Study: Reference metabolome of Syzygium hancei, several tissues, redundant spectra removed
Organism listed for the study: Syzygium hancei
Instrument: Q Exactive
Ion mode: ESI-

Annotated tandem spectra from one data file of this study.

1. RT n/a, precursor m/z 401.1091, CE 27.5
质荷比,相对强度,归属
125.0246,999,C6H5O3-
239.0562,337,C11H11O6-
179.0351,133,C9H7O4-
149.0245,108,C8H5O3-
59.0138,93,C2H3O2-
57.0345,80,C3H5O-
111.0452,80,C6H7O2-
126.0279,41,
Annotation?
Ion formula probably C17H21O11-. (p = 0.63)

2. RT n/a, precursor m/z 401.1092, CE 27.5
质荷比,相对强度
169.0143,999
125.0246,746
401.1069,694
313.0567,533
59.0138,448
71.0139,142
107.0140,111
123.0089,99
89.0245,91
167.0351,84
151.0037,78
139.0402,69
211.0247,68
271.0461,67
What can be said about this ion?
No confident match or formula.

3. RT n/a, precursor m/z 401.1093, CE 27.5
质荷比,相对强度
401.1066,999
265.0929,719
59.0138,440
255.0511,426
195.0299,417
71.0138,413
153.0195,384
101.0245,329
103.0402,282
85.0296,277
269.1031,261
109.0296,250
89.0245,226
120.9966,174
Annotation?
No annotation.

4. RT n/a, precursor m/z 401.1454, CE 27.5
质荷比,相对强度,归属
401.1455,999,precursor
169.0144,181,C7H5O5-
123.0089,169,
125.0246,149,C6H5O3-
151.0038,118,
139.0038,68,
140.0118,52,C6H4O4-•
71.0139,48,C3H3O2-
168.0064,48,C7H4O5-•
101.0245,43,C4H5O3-
111.0088,40,C5H3O3-
107.0140,38,
59.0139,32,C2H3O2-
85.0296,27,C4H5O2-
Best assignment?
C18H25O10-; most likely C18H26O10 as [M-H]-. No structure assigned. (p = 1.00)

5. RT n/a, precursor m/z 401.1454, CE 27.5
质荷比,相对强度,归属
401.1452,999,precursor
169.0142,179,C7H5O5-
125.0245,152,C6H5O3-
123.0089,151,
151.0038,125,
139.0036,68,
140.0116,48,C6H4O4-•
168.0069,45,C7H4O5-•
71.0138,44,C3H3O2-
59.0138,41,C2H3O2-
101.0244,41,C4H5O3-
85.0295,34,C4H5O2-
107.0140,34,
111.0088,32,C5H3O3-
Which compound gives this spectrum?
C18H25O10-; most likely C18H26O10 as [M-H]-. No structure assigned. (p = 1.00)

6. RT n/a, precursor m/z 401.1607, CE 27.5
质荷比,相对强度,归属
265.1082,999,C14H17O5-
59.0138,537,C2H3O2-
222.0898,314,C12H14O4-•
162.0689,147,C10H10O2-•
250.0849,109,C13H14O5-•
221.0818,104,C12H13O4-
401.1588,96,precursor
266.1119,84,
150.0321,60,
161.0611,54,C10H9O2-
121.0297,47,C7H5O2-
237.1133,44,C13H17O4-
Best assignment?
C22H25O7-; most likely C22H26O7 as [M-H]-. No structure assigned. (p = 0.94).
Candidates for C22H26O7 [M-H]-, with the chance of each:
COc1cc(C2Oc3c(OC)cc(CCCOC(C)=O)cc3C2(C)O)ccc1O (in silico) (0.07)
Lariciresinol acetate, COc1cc(CC2COC(c3ccc(O)c(OC)c3)C2COC(C)=O)ccc1O (0.07)
not listed (0.86)

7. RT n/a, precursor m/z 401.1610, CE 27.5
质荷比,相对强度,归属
59.0139,999,C2H3O2-
205.0871,740,C12H13O3-
190.0638,721,C11H10O3-•
401.1604,615,precursor
341.1395,397,C20H21O5- loss of C2H4O2
386.1373,189,C21H22O7-•
189.0557,168,C11H9O3-
371.1140,141,C20H19O7- loss of C2H6
171.0449,137,C11H7O2-
109.0295,121,C6H5O2-
173.0608,121,C11H9O2-
359.1503,116,C20H23O6- loss of C2H2O
96.9602,93,
326.1151,91,
Annotation?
Composition C22H25O7-; not identified further. (p = 1.00)

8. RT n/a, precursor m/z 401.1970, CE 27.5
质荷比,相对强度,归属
401.1969,999,precursor
139.0402,490,C7H7O3-
166.0272,326,C8H6O4-•
193.0506,226,C10H9O4-
124.0531,129,C7H8O2-•
165.0193,102,C8H5O4-
180.0430,93,C9H8O4-•
138.0324,78,C7H6O3-•
276.1365,69,C16H20O4-•
221.0819,58,C12H13O4-
95.0504,53,C6H7O-
71.0502,51,C4H7O-
222.0894,48,
198.0167,42,
What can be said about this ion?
C23H29O6-; most likely C23H30O6 as [M-H]-. No structure assigned. (p = 0.99)

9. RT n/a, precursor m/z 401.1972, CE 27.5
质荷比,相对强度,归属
139.0403,999,C7H7O3-
401.1970,579,precursor
165.0195,455,C8H5O4-
124.0531,345,C7H8O2-•
124.0168,195,C6H4O3-•
137.0245,96,C7H5O3-
343.1554,67,C20H23O5- loss of C3H6O
140.0436,60,
152.0117,47,
193.0510,44,C10H9O4-
Which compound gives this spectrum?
C23H29O6-; most likely C23H30O6 as [M-H]-. No structure assigned. (p = 0.99)

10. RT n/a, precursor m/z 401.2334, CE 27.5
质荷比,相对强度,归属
401.2336,999,precursor
127.0402,183,C6H7O3-
99.0453,114,C5H7O2-
167.0350,60,C8H7O4-
341.2118,60,
109.0297,58,C6H5O2-
71.0503,53,C4H7O-
357.2437,52,C23H33O3- loss of CO2
83.0503,51,C5H7O-
85.0295,50,C4H5O2-
359.2225,47,C22H31O4- loss of C2H2O
125.0245,36,C6H5O3-
345.2070,34,C21H29O4- loss of C3H4O
81.0349,33,C5H5O-
Which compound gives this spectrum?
Composition C24H33O5-; not identified further. (p = 1.00)

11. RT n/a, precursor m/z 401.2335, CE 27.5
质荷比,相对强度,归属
195.0663,999,C10H11O4-
153.0559,322,C8H9O3-
151.0766,154,C9H11O2-
401.2328,107,precursor
111.0454,65,C6H7O2-
196.0698,63,
95.0504,50,C6H7O-
85.0659,44,C5H9O-
109.0661,44,C7H9O-
154.0592,43,
What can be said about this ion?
Composition C24H33O5-; not identified further. (p = 1.00)

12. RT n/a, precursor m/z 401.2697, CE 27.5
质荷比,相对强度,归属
401.2699,999,precursor
357.2798,297,C24H37O2- loss of CO2
123.0817,128,C8H11O-
167.0714,119,C9H11O3-
358.2837,50,
99.0816,41,C6H11O-
79.0189,22,C5H3O-
193.0507,19,C10H9O4-
149.0608,18,C9H9O2-
87.0452,17,C4H7O2-
57.0346,12,C3H5O-
Identity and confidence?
C25H37O4-; most likely C25H38O4 as [M-H]-. No structure assigned. (p = 0.99)
